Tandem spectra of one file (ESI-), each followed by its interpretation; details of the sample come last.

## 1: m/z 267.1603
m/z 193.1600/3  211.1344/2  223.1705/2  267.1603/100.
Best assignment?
Ion formula C15H23O4-; adduct and structure open.
Peak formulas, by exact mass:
- 267.1603 C15H23O4- (precursor)
- 223.1705 C14H23O2- (loss of CO2)
- 211.1344 C12H19O3- (loss of C3H4O)
- 193.1600 C13H21O- (loss of C2H2O3)

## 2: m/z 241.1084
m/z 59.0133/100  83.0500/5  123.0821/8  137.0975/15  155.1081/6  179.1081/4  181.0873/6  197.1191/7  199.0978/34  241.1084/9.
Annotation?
Ion C12H17O5-, likely [M-H]- of C12H18O5; structure open.
Peak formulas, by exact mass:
- 241.1084 C12H17O5- (precursor)
- 199.0978 C10H15O4- (loss of C2H2O)
- 197.1191 C11H17O3- (loss of CO2)
- 181.0873 C10H13O3- (loss of C2H4O2)
- 179.1081 C11H15O2- (loss of CH2O3)
- 155.1081 C9H15O2- (loss of C3H2O3)
- 137.0975 C9H13O-
- 123.0821 C8H11O-
- 83.0500 C5H7O-
- 59.0133 C2H3O2-

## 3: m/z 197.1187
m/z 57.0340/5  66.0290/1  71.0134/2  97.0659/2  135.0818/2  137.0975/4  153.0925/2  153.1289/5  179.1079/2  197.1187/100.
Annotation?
Ion formula C11H17O3-; adduct and structure open.
Peak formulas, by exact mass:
- 197.1187 C11H17O3- (precursor)
- 179.1079 C11H15O2- (loss of H2O)
- 153.1289 C10H17O- (loss of CO2)
- 153.0925 C9H13O2- (loss of C2H4O)
- 137.0975 C9H13O- (loss of C2H4O2)
- 135.0818 C9H11O- (loss of C2H6O2)
- 97.0659 C6H9O-
- 71.0134 C3H3O2-
- 57.0340 C3H5O-

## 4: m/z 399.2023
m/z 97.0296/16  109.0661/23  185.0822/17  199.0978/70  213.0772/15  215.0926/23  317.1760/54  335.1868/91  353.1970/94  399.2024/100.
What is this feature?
Ion formula C20H31O8-; adduct and structure open.
Peak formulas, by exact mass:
- 399.2024 C20H31O8- (precursor)
- 353.1970 C19H29O6- (loss of CH2O2)
- 335.1868 C19H27O5- (loss of CH2O2 + H2O)
- 317.1760 C19H25O4- (loss of CH6O4)
- 215.0926 C10H15O5-
- 213.0772 C10H13O5-
- 199.0978 C10H15O4-
- 185.0822 C9H13O4-
- 109.0661 C7H9O-
- 97.0296 C5H5O2-

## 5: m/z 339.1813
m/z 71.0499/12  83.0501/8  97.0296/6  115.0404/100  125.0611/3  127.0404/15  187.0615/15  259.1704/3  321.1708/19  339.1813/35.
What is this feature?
Ion C18H27O6-, likely [M-H]- of C18H28O6; structure open.
Peak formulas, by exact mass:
- 339.1813 C18H27O6- (precursor)
- 321.1708 C18H25O5- (loss of H2O)
- 187.0615 C8H11O5-
- 127.0404 C6H7O3-
- 115.0404 C5H7O3-
- 97.0296 C5H5O2-
- 83.0501 C5H7O-
- 71.0499 C4H7O-

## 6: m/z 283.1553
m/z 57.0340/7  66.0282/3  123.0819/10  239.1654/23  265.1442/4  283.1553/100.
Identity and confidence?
Ion formula C15H23O5-; adduct and structure open.
Ranked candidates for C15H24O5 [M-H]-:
- 4-(3-hydroxypropanoyl)-3-octanoyloxolan-2-one, CCCCCCCC(=O)C1C(=O)OCC1C(=O)CCO: 0.05
- CC1CCC2(C(C)C(=O)O)OC2C(C)C1CCC(=O)O: 0.04
- Harzianol acid, CC(=CC(=O)O)CC(C)CC(C)C(O)C1CCC(=O)O1: 0.04
- not listed: 0.87
Peak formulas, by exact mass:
- 283.1553 C15H23O5- (precursor)
- 265.1442 C15H21O4- (loss of H2O)
- 239.1654 C14H23O3- (loss of CO2)
- 123.0819 C8H11O-
- 57.0340 C3H5O-

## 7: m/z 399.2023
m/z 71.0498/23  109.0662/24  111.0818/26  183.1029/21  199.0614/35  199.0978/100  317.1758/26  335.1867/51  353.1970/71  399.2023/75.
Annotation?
Ion formula C20H31O8-; adduct and structure open.
Peak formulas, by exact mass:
- 399.2023 C20H31O8- (precursor)
- 353.1970 C19H29O6- (loss of CH2O2)
- 335.1867 C19H27O5- (loss of CH2O2 + H2O)
- 317.1758 C19H25O4- (loss of CH6O4)
- 199.0978 C10H15O4-
- 199.0614 C9H11O5-
- 183.1029 C10H15O3-
- 111.0818 C7H11O-
- 109.0662 C7H9O-
- 71.0498 C4H7O-

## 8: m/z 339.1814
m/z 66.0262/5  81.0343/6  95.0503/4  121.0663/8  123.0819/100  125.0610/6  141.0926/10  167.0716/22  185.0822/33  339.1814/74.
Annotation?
Ion C18H27O6-, likely [M-H]- of C18H28O6; structure open.
Peak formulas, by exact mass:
- 339.1814 C18H27O6- (precursor)
- 185.0822 C9H13O4-
- 167.0716 C9H11O3-
- 141.0926 C8H13O2-
- 123.0819 C8H11O-
- 121.0663 C8H9O-
- 95.0503 C6H7O-
- 81.0343 C5H5O-

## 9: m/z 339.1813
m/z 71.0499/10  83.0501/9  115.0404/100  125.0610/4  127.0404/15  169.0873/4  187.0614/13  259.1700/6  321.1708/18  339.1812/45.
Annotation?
Ion C18H27O6-, likely [M-H]- of C18H28O6; structure open.
Peak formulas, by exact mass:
- 339.1812 C18H27O6- (precursor)
- 321.1708 C18H25O5- (loss of H2O)
- 259.1700 C17H23O2- (loss of CH4O4)
- 187.0614 C8H11O5-
- 169.0873 C9H13O3-
- 127.0404 C6H7O3-
- 115.0404 C5H7O3-
- 83.0501 C5H7O-
- 71.0499 C4H7O-

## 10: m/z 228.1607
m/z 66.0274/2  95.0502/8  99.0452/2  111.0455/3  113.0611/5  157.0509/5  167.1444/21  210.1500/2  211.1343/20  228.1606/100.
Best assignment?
Ion C12H22NO3-, likely [M-H]- of C12H23NO3; structure open.
Ranked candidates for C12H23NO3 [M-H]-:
- 12-amino-12-oxododecanoic acid, NC(=O)CCCCCCCCCCC(=O)O (in silico): 0.12
- not listed: 0.88
Peak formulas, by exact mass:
- 228.1606 C12H22NO3- (precursor)
- 211.1343 C12H19O3- (loss of NH3)
- 210.1500 C12H20NO2- (loss of H2O)
- 167.1444 C11H19O- (loss of CH3NO2)
- 113.0611 C6H9O2-
- 111.0455 C6H7O2-
- 99.0452 C5H7O2-
- 95.0502 C6H7O-

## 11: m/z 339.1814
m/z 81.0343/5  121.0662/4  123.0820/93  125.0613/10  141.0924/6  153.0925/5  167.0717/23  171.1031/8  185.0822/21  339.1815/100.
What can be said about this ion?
Ion C18H27O6-, likely [M-H]- of C18H28O6; structure open.
Peak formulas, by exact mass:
- 339.1815 C18H27O6- (precursor)
- 185.0822 C9H13O4-
- 171.1031 C9H15O3-
- 167.0717 C9H11O3-
- 153.0925 C9H13O2-
- 141.0924 C8H13O2-
- 123.0820 C8H11O-
- 121.0662 C8H9O-
- 81.0343 C5H5O-

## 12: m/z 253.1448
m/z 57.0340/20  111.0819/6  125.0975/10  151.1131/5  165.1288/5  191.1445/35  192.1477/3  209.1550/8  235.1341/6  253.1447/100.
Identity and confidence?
Ion C14H21O4-, likely [M-H]- of C14H22O4; structure open.
Peak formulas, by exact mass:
- 253.1447 C14H21O4- (precursor)
- 235.1341 C14H19O3- (loss of H2O)
- 209.1550 C13H21O2- (loss of CO2)
- 191.1445 C13H19O- (loss of CH2O3)
- 165.1288 C11H17O- (loss of C3H4O3)
- 151.1131 C10H15O-
- 125.0975 C8H13O-
- 111.0819 C7H11O-
- 57.0340 C3H5O-
